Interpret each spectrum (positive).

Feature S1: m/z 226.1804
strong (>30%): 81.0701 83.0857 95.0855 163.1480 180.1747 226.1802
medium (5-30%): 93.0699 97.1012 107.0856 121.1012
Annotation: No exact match. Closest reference: FA 13:1;O2 ([M+H-H2O]+ 227.1642), shifted by -0.9840 (+HN -O). That gives C13H24NO2+. Reads as O replaced by NH (such as acid to amide). The link is tentative. It comes off at 260 s.
Annotated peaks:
  m/z 81.0701 C6H9+ loss of C7H15NO2
  m/z 83.0857 C6H11+ loss of C7H13NO2
  m/z 93.0699 C7H9+ loss of C6H15NO2
  m/z 95.0855 C7H11+ loss of C6H13NO2
  m/z 97.1012 C7H13+ loss of C6H11NO2
  m/z 107.0856 C8H11+ loss of C5H13NO2
  m/z 121.1012 C9H13+ loss of C4H11NO2
  m/z 163.1480 C12H19+ loss of CH5NO2
  m/z 180.1747 C12H22N+ loss of CH2O2
  m/z 226.1802 C13H24NO2+ precursor

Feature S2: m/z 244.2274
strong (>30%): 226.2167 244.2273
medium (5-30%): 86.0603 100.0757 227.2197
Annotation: Ion C14H30NO2+, likely [M+H]+ of C14H29NO2; structure open. Estimated probability 0.95. It comes off at 266 s.
Annotated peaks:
  m/z 86.0603 C4H8NO+ loss of C10H22O
  m/z 100.0757 C5H10NO+ loss of C9H20O
  m/z 226.2167 C14H28NO+ loss of H2O
  m/z 244.2273 C14H30NO2+ precursor

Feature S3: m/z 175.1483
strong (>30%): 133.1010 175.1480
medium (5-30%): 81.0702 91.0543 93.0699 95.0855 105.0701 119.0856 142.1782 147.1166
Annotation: Ion formula C13H19+; adduct and structure open. Estimated probability 1.00. It comes off at 283 s.
Annotated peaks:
  m/z 81.0702 C6H9+ loss of C7H10
  m/z 91.0543 C7H7+ loss of C6H12
  m/z 93.0699 C7H9+ loss of C6H10
  m/z 95.0855 C7H11+ loss of C6H8
  m/z 105.0701 C8H9+ loss of C5H10
  m/z 119.0856 C9H11+ loss of C4H8
  m/z 133.1010 C10H13+ loss of C3H6
  m/z 147.1166 C11H15+ loss of C2H4
  m/z 175.1480 C13H19+ precursor
Chance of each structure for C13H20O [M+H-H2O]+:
  2,5,5-trimethyl-1,3,6,7-tetrahydronaphthalen-2-ol, CC1(O)CC=C2C(=CCCC2(C)C)C1, p=0.12
  CC1=CC2=CC(O)CC(C)(C)C2CC1 (in silico), p=0.03
  none of these, p=0.85

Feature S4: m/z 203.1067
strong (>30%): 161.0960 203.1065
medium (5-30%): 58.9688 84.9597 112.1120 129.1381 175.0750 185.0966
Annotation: Ion C13H15O2+, likely [M+H]+ of C13H14O2; structure open. Estimated probability 0.95. It comes off at 307 s.
Annotated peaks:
  m/z 161.0960 C11H13O+ loss of C2H2O
  m/z 175.0750 C11H11O2+ loss of C2H4
  m/z 185.0966 C13H13O+ loss of H2O
  m/z 203.1065 C13H15O2+ precursor
Chance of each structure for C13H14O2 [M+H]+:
  octadecanoyl-[ACP], C=C(C)C1Cc2cc(C(C)=O)ccc2O1, p=0.20
  none of these, p=0.80

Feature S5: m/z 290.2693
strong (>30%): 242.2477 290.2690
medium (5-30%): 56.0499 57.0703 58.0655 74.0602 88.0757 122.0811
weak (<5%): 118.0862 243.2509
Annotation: Ion formula C16H36NO3+; adduct and structure open. Likely class: Organonitrogen compounds. Estimated probability 0.99. It comes off at 307 s.
Annotated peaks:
  m/z 56.0499 C3H6N+
  m/z 57.0703 C4H9+
  m/z 58.0655 C3H8N+
  m/z 74.0602 C3H8NO+
  m/z 88.0757 C4H10NO+
  m/z 118.0862 C5H12NO2+ loss of C11H24O
  m/z 122.0811 C4H12NO3+ loss of C12H24
  m/z 242.2477 C15H32NO+ loss of CH4O2
  m/z 290.2690 C16H36NO3+ precursor

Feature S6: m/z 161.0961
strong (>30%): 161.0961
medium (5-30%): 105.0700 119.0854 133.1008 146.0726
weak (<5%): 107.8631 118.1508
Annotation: Ion formula C11H13O+; adduct and structure open. Estimated probability 0.99. It comes off at 307 s.
Annotated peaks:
  m/z 105.0700 C8H9+ loss of C3H4O
  m/z 119.0854 C9H11+ loss of C2H2O
  m/z 133.1008 C10H13+ loss of CO
  m/z 146.0726 C10H10O+•
  m/z 161.0961 C11H13O+ precursor

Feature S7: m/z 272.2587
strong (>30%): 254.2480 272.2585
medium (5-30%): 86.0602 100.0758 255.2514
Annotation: Ion C16H34NO2+, likely [M+H]+ of C16H33NO2; structure open. Estimated probability 0.81. It comes off at 312 s.
Annotated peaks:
  m/z 86.0602 C4H8NO+ loss of C12H26O
  m/z 100.0758 C5H10NO+ loss of C11H24O
  m/z 254.2480 C16H32NO+ loss of H2O
  m/z 272.2585 C16H34NO2+ precursor
Chance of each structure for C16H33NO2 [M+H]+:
  CCCCCCCCCCCCN1CCOC(O)C1 (in silico), p=0.11
  none of these, p=0.89

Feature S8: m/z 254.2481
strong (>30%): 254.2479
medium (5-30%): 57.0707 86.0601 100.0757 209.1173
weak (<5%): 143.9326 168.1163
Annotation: Ion formula C16H32NO+; adduct and structure open. Estimated probability 0.99. It comes off at 312 s.
Annotated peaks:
  m/z 57.0707 C4H9+ loss of C12H23NO
  m/z 86.0601 C4H8NO+ loss of C12H24
  m/z 100.0757 C5H10NO+ loss of C11H22
  m/z 254.2479 C16H32NO+ precursor

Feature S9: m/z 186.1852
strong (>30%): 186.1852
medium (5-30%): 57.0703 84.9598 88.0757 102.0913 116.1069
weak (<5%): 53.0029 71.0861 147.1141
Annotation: Ion C11H24NO+, likely [M+H]+ of C11H23NO; structure open. Estimated probability 0.97. It comes off at 334 s.
Annotated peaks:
  m/z 57.0703 C4H9+ loss of C7H15NO
  m/z 71.0861 C5H11+ loss of C6H13NO
  m/z 88.0757 C4H10NO+ loss of C7H14
  m/z 102.0913 C5H12NO+ loss of C6H12
  m/z 116.1069 C6H14NO+ loss of C5H10
  m/z 186.1852 C11H24NO+ precursor
Chance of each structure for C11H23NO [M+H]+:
  undecanamide, CCCCCCCCCCC(N)=O, p=0.30
  none of these, p=0.70

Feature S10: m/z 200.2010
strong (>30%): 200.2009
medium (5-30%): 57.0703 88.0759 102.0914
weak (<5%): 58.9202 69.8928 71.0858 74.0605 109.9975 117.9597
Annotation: Ion C12H26NO+, likely [M+H]+ of C12H25NO; structure open. Likely class: Fatty Acyls. Estimated probability 0.95. It comes off at 360 s.
Annotated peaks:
  m/z 57.0703 C4H9+ loss of C8H17NO
  m/z 71.0858 C5H11+ loss of C7H15NO
  m/z 74.0605 C3H8NO+ loss of C9H18
  m/z 88.0759 C4H10NO+ loss of C8H16
  m/z 102.0914 C5H12NO+ loss of C7H14
  m/z 200.2009 C12H26NO+ precursor
Chance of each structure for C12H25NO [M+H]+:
  Dodecanamide, CCCCCCCCCCCC(N)=O, p=0.38
  N,N-Dimethyldecanamide, CCCCCCCCCC(=O)N(C)C, p=0.06
  none of these, p=0.56

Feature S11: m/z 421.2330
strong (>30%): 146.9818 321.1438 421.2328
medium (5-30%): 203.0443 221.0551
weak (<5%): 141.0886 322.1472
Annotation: Ion C18H39NaO7P+, likely [M+Na]+ of C18H39O7P; structure open. Likely class: Organic phosphoric acids and derivatives. Estimated probability 1.00. It comes off at 393 s.
Annotated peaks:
  m/z 141.0886 C6H14NaO2+
  m/z 146.9818 C2H5NaO4P+
  m/z 203.0443 C6H13NaO4P+
  m/z 221.0551 C6H15NaO5P+
  m/z 321.1438 C12H27NaO6P+ loss of C6H12O
  m/z 421.2328 C18H39NaO7P+ precursor
Chance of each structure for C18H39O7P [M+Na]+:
  Tri(butoxyethyl)phosphate, CCCCOCCOP(=O)(OCCOCCCC)OCCOCCCC, p=0.17
  none of these, p=0.83

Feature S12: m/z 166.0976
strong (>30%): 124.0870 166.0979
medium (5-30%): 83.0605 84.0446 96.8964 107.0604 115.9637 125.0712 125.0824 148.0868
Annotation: Ion C8H12N3O+, likely [M+H]+ of C8H11N3O; structure open. Estimated probability 0.91. It comes off at 528 s.
Annotated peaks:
  m/z 83.0605 C4H7N2+ loss of C4H5NO
  m/z 84.0446 C4H6NO+ loss of C4H6N2
  m/z 107.0604 C6H7N2+ loss of C2H5NO
  m/z 124.0870 C6H10N3+ loss of C2H2O
  m/z 125.0712 C6H9N2O+ loss of C2H3N
  m/z 148.0868 C8H10N3+ loss of H2O
  m/z 166.0979 C8H12N3O+ precursor

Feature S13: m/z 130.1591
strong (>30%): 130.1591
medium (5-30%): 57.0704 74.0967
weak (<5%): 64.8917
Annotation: Ion formula C8H20N+; adduct and structure open. Likely class: Organonitrogen compounds. Estimated probability 1.00. It comes off at 633 s.
Annotated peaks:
  m/z 57.0704 C4H9+ loss of C4H11N
  m/z 74.0967 C4H12N+ loss of C4H8
  m/z 130.1591 C8H20N+ precursor

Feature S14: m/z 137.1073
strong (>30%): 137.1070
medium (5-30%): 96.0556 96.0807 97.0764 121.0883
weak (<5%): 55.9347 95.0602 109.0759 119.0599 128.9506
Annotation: Ion formula C8H13N2+; adduct and structure open. Estimated probability 1.00. It comes off at 707 s.
Annotated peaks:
  m/z 95.0602 C5H7N2+ loss of C3H6
  m/z 96.0807 C6H10N+ loss of C2H3N
  m/z 97.0764 C5H9N2+ loss of C3H4
  m/z 109.0759 C6H9N2+ loss of C2H4
  m/z 121.0883 C8H11N+•
  m/z 137.1070 C8H13N2+ precursor

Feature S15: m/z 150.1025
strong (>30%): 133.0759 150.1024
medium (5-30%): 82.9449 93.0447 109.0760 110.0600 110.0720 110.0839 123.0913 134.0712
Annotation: Ion formula C8H12N3+; adduct and structure open. Estimated probability 1.00. It comes off at 709 s.
Annotated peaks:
  m/z 93.0447 C5H5N2+ loss of C3H7N
  m/z 109.0760 C6H9N2+ loss of C2H3N
  m/z 110.0720 C5H8N3+ loss of C3H4
  m/z 123.0913 C7H11N2+ loss of HCN
  m/z 133.0759 C8H9N2+ loss of NH3
  m/z 134.0712 C7H8N3+ loss of CH4
  m/z 150.1024 C8H12N3+ precursor

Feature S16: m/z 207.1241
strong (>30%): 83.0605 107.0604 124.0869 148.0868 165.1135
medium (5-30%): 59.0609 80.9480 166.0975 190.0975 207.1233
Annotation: Ion formula C10H15N4O+; adduct and structure open. Estimated probability 0.99. It comes off at 709 s.
Annotated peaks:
  m/z 59.0609 C2H7N2+ loss of C8H8N2O
  m/z 83.0605 C4H7N2+ loss of C6H8N2O
  m/z 107.0604 C6H7N2+ loss of C4H8N2O
  m/z 124.0869 C6H10N3+ loss of C4H5NO
  m/z 148.0868 C8H10N3+ loss of C2H5NO
  m/z 165.1135 C8H13N4+ loss of C2H2O
  m/z 166.0975 C8H12N3O+ loss of C2H3N
  m/z 190.0975 C10H12N3O+ loss of NH3
  m/z 207.1233 C10H15N4O+ precursor

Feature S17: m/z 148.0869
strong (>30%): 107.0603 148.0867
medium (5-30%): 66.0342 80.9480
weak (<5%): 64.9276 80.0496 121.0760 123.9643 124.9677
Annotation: Ion formula C8H10N3+; adduct and structure open. Estimated probability 1.00. It comes off at 709 s.
Annotated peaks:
  m/z 66.0342 C4H4N+ loss of C4H6N2
  m/z 80.0496 C5H6N+ loss of C3H4N2
  m/z 107.0603 C6H7N2+ loss of C2H3N
  m/z 121.0760 C7H9N2+ loss of HCN
  m/z 148.0867 C8H10N3+ precursor

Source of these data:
Instrument: Q Exactive
Material: glycochenodeoxycholic acid
Method: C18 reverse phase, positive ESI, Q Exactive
Run type: standard
Study: ONR Primary Bile acids
